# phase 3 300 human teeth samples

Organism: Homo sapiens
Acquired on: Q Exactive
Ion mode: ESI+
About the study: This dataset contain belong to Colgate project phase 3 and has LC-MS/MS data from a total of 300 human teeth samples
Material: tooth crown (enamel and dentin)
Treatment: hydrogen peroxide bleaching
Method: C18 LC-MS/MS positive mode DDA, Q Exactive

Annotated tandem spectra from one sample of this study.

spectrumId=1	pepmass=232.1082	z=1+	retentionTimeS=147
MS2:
232.108|1.000 C12H14N3O2+ (precursor)
139.087|0.348 C7H11N2O+ (loss of C5H3NO)
94.029|0.216 C5H4NO+
111.092|0.137 C6H11N2+
175.087|0.099 C10H11N2O+ (loss of C2H3NO)
123.081|0.070 C8H11O+
137.071|0.066 C7H9N2O+ (loss of C5H5NO)
97.065|0.045 C6H9O+
204.113|0.044 C11H14N3O+ (loss of CO)
173.071|0.044 C10H9N2O+ (loss of C2H5NO)
101.060|0.036 C5H9O2+
121.101|0.023 C9H13+
109.076|0.020 C6H9N2+
86.096|0.019
179.107|0.016
109.065|0.015 C7H9O+
161.096|0.014 C11H13O+ (loss of CHN3O)
124.084|0.014
70.066|0.013
133.077|0.013
214.122|0.012
187.088|0.012
215.117|0.012
135.055|0.012
82.065|0.012
137.097|0.012
174.102|0.012
197.082|0.012
133.067|0.012
153.092|0.011
79.999|0.010
83.060|0.010
66.052|0.010
Likely formula C12H13N3O2 ([M+H]+, ion C12H14N3O2+). Confidence 0.97.

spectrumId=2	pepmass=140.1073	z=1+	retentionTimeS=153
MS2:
140.107|1.000 C8H14NO+ (precursor)
98.060|0.151 C5H8NO+ (loss of C3H6)
84.045|0.101 C4H6NO+ (loss of C4H8)
70.066|0.089 C4H8N+ (loss of C4H6O)
69.034|0.086 C4H5O+ (loss of C4H9N)
112.112|0.067 C7H14N+ (loss of CO)
72.081|0.052 C4H10N+ (loss of C4H4O)
95.086|0.045 C7H11+ (loss of CH3NO)
111.969|0.041
97.065|0.031 C6H9O+ (loss of C2H5N)
55.055|0.030 C4H7+ (loss of C4H7NO)
112.076|0.028 C6H10NO+ (loss of C2H4)
123.081|0.023 C8H11O+ (loss of NH3)
83.049|0.018 C5H7O+ (loss of C3H7N)
82.065|0.017 C5H8N+ (loss of C3H6O)
81.070|0.016 C6H9+ (loss of C2H5NO)
85.029|0.015
122.097|0.014 C8H12N+ (loss of H2O)
67.055|0.014 C5H7+ (loss of C3H7NO)
57.070|0.011 C4H9+ (loss of C4H5NO)
79.054|0.011 C6H7+ (loss of C2H7NO)
121.102|0.011
69.070|0.011 C5H9+ (loss of C3H5NO)
58.045|0.008
Composition C8H14NO+; not identified further. Confidence 0.95.

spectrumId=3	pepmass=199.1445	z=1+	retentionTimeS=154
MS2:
84.045|1.000 C4H6NO+
88.112|0.768 C5H14N+
199.145|0.322 C10H19N2O2+ (precursor)
123.081|0.053 C8H11O+ (loss of C2H8N2O)
182.118|0.044 C10H16NO2+ (loss of NH3)
97.065|0.043 C6H9O+
128.951|0.040
121.101|0.034
86.097|0.031
181.087|0.031
71.086|0.030
93.070|0.030
154.123|0.030
72.081|0.026
139.076|0.025
95.050|0.024
111.081|0.021
148.977|0.020
83.049|0.019
153.091|0.019
130.967|0.018
180.102|0.018
111.044|0.018
163.076|0.017
81.070|0.017
100.076|0.017
171.150|0.017
69.034|0.016
70.065|0.015
98.060|0.014
85.048|0.014
74.097|0.013
121.065|0.013
106.111|0.012
89.116|0.011
Composition C10H19N2O2+; not identified further. Class: Carboxylic acids and derivatives. Confidence 0.99.

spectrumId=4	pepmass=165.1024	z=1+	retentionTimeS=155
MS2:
105.070|1.000 C8H9+ (loss of CH4N2O)
165.103|0.160 C9H13N2O+ (precursor)
122.097|0.131 C8H12N+ (loss of HNCO)
123.081|0.039
106.073|0.034
119.086|0.015
91.054|0.014
120.080|0.010
Composition C9H13N2O+; not identified further. Confidence 1.00.
Possible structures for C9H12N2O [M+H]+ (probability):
  Phenethylurea, NC(=O)NCCc1ccccc1 28%
  something else 72%

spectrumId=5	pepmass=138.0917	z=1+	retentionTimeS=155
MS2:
138.092|1.000 C8H12NO+ (precursor)
95.086|0.148 C7H11+ (loss of HNCO)
81.070|0.105 C6H9+ (loss of C2H3NO)
110.097|0.081 C7H12N+ (loss of CO)
93.070|0.072 C7H9+ (loss of CH3NO)
97.052|0.070
110.060|0.065 C6H8NO+ (loss of C2H4)
82.029|0.057 C4H4NO+ (loss of C4H8)
96.045|0.056 C5H6NO+ (loss of C3H6)
120.081|0.052 C8H10N+ (loss of H2O)
67.055|0.041 C5H7+ (loss of C3H5NO)
96.081|0.034 C6H10N+ (loss of C2H2O)
97.065|0.028 C6H9O+ (loss of C2H3N)
121.065|0.027 C8H9O+ (loss of NH3)
79.054|0.026 C6H7+ (loss of C2H5NO)
82.066|0.020 C5H8N+ (loss of C3H4O)
68.050|0.019 C4H6N+ (loss of C4H6O)
95.073|0.019
121.109|0.018
55.055|0.017 C4H7+ (loss of C4H5NO)
60.968|0.016
Composition C8H12NO+; not identified further. Confidence 0.99.

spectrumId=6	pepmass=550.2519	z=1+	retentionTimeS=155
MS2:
136.076|1.000 C8H10NO+
223.108|0.333 C11H15N2O3+
60.045|0.107 C2H6NO+
239.103|0.107 C11H15N2O4+
205.098|0.068 C11H13N2O2+
197.129|0.063 C10H17N2O2+
225.124|0.050 C11H17N2O3+
177.103|0.050 C10H13N2O+
312.155|0.039
222.077|0.039
137.080|0.038
86.097|0.037
251.102|0.037
224.111|0.028
70.065|0.026
294.144|0.024
188.071|0.019
429.214|0.016
119.049|0.016
176.071|0.010
Likely formula C25H35N5O9 ([M+H]+, ion C25H36N5O9+). Class: Polypeptides. Confidence 0.98.
Possible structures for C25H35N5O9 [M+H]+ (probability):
  CC(C)CC(NC(=O)C1CCC(=O)N1)C(=O)NC(CO)C(=O)NC(Cc1ccc(O)cc1)C(=O)NCC(=O)O (in silico) 12%
  CCC(C)C(NC(=O)C1CCC(=O)N1)C(=O)NC(CO)C(=O)NC(Cc1ccc(O)cc1)C(=O)NCC(=O)O (in silico) 4%
  something else 84%

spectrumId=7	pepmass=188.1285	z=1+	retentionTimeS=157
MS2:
111.081|1.000 C7H11O+ (loss of C2H7NO2)
125.096|0.822 C8H13O+ (loss of CH5NO2)
153.091|0.589 C9H13O2+ (loss of H2O + NH3)
131.050|0.394
83.086|0.161 C6H11+
171.102|0.129 C9H15O3+ (loss of NH3)
93.070|0.109 C7H9+ (loss of C2H9NO3)
109.065|0.100 C7H9O+ (loss of C2H9NO2)
69.070|0.096 C5H9+
107.086|0.081 C8H11+ (loss of CH7NO3)
55.055|0.055 C4H7+
81.070|0.049 C6H9+
132.053|0.041
126.100|0.041
123.080|0.037
110.068|0.037
127.076|0.032
170.118|0.030
91.054|0.027
161.071|0.025
112.083|0.024
71.049|0.024
110.061|0.023
137.820|0.020
85.065|0.019
95.086|0.018
129.092|0.018
97.065|0.015
56.929|0.015
51.046|0.014
58.958|0.014
52.028|0.013
Composition C9H18NO3+; not identified further. Class: Lactones. Confidence 1.00.

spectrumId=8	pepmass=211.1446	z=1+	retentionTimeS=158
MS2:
112.076|1.000 C6H10NO+ (loss of C5H9NO)
70.066|0.575 C4H8N+
149.060|0.330
140.071|0.312 C7H10NO2+ (loss of C4H9N)
105.034|0.156 C7H5O+
151.112|0.135 C10H15O+ (loss of CH4N2O)
109.065|0.059 C7H9O+
211.145|0.051 C11H19N2O2+ (precursor)
127.087|0.051 C6H11N2O+ (loss of C5H8O)
147.117|0.048
151.075|0.043 C9H11O2+ (loss of C2H8N2)
123.081|0.043 C8H11O+ (loss of C3H8N2O)
194.118|0.042 C11H16NO2+ (loss of NH3)
166.123|0.038
123.117|0.034
193.123|0.033
152.107|0.031
111.044|0.031
109.101|0.030
192.102|0.029
97.065|0.029
119.086|0.028
94.029|0.026
111.081|0.025
107.086|0.025
153.054|0.022
99.044|0.022
83.049|0.021
137.096|0.021
142.086|0.021
113.059|0.021
153.091|0.021
150.063|0.020
98.061|0.019
86.096|0.019
72.081|0.018
Likely formula C11H18N2O2 ([M+H]+, ion C11H19N2O2+). Class: Carboxylic acids and derivatives. Confidence 0.97.

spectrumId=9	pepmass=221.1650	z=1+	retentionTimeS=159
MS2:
221.165|1.000 C13H21N2O+ (precursor)
204.139|0.603 C13H18NO+ (loss of NH3)
120.081|0.210 C8H10N+
192.139|0.148 C12H18NO+ (loss of CH3N)
148.076|0.130 C9H10NO+ (loss of C4H11N)
162.092|0.062 C10H12NO+ (loss of C3H9N)
176.108|0.062 C11H14NO+ (loss of C2H7N)
203.082|0.053
105.070|0.047 C8H9+
86.060|0.044 C4H8NO+
205.141|0.044
133.065|0.041 C9H9O+ (loss of C4H12N2)
70.066|0.040 C4H8N+
136.077|0.030 C8H10NO+ (loss of C5H11N)
161.071|0.027
203.119|0.026
179.118|0.025 C10H15N2O+ (loss of C3H6)
91.054|0.019
134.097|0.018
167.107|0.015
56.050|0.015
190.088|0.014
108.045|0.014
138.092|0.014
80.049|0.014
69.070|0.013
132.129|0.012
Likely formula C13H20N2O ([M+H]+, ion C13H21N2O+). Confidence 0.84.

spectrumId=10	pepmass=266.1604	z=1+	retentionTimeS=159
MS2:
123.081|1.000 C8H11O+
101.060|0.848 C5H9O2+
121.102|0.473 C9H13+
59.050|0.464 C3H7O+
57.034|0.321 C3H5O+
72.081|0.301
71.050|0.300 C4H7O+
99.044|0.281 C5H7O2+
97.065|0.265 C6H9O+
120.081|0.205
131.070|0.187 C6H11O3+
221.129|0.148
113.060|0.131 C6H9O2+
70.066|0.125
61.029|0.125 C2H5O2+
105.034|0.107 C7H5O+
163.075|0.104 C10H11O2+
93.070|0.103 C7H9+
109.065|0.091 C7H9O+
204.102|0.091
82.917|0.080
249.124|0.077
95.049|0.076 C6H7O+
87.044|0.073 C4H7O2+
55.055|0.072 C4H7+
88.032|0.065
Composition C11H24NO6+; not identified further. Confidence 0.99.

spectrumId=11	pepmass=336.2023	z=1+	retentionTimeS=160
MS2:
97.065|1.000 C6H9O+
101.060|0.604 C5H9O2+
123.081|0.500 C8H11O+
115.076|0.455 C6H11O2+
86.097|0.369
169.086|0.311 C9H13O3+
125.060|0.235 C7H9O2+
109.065|0.233 C7H9O+
99.044|0.219 C5H7O2+
120.081|0.175
70.066|0.156
111.045|0.149 C6H7O2+
117.055|0.127 C5H9O3+
137.097|0.125 C9H13O+
95.086|0.121 C7H11+
195.139|0.103 C12H19O2+
59.050|0.103 C3H7O+
177.128|0.090 C12H17O+
145.050|0.077 C6H9O4+
83.049|0.069 C5H7O+
109.102|0.069 C8H13+
73.065|0.069 C4H9O+
57.034|0.068 C3H5O+
127.076|0.068 C7H11O2+
166.086|0.065 C9H12NO2+
143.118|0.064
223.133|0.059 C13H19O3+
223.108|0.055
139.076|0.055 C8H11O2+
69.070|0.051 C5H9+
81.070|0.050 C6H9+
155.107|0.047 C9H15O2+
85.029|0.047 C4H5O2+
143.071|0.046 C7H11O3+
135.044|0.046 C8H7O2+
141.091|0.045 C8H13O2+
Composition C15H30NO7+; not identified further. Confidence 0.98.

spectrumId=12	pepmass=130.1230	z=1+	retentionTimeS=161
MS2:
130.123|1.000 C7H16NO+ (precursor)
60.045|0.417 C2H6NO+ (loss of C5H10)
71.086|0.087 C5H11+ (loss of C2H5NO)
88.953|0.042
113.964|0.024
87.004|0.019
102.091|0.016
74.060|0.016
88.112|0.015
88.075|0.015
97.008|0.014
83.086|0.012
72.081|0.010
88.051|0.010
57.070|0.009
67.000|0.008
58.015|0.008
Likely formula C7H15NO ([M+H]+, ion C7H16NO+). Confidence 0.95.
Possible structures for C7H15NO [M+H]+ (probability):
  N-pentylacetamide, CCCCCNC(C)=O 7%
  N-(3-Methylbutyl)acetamide, CC(=O)NCCC(C)C 4%
  something else 89%
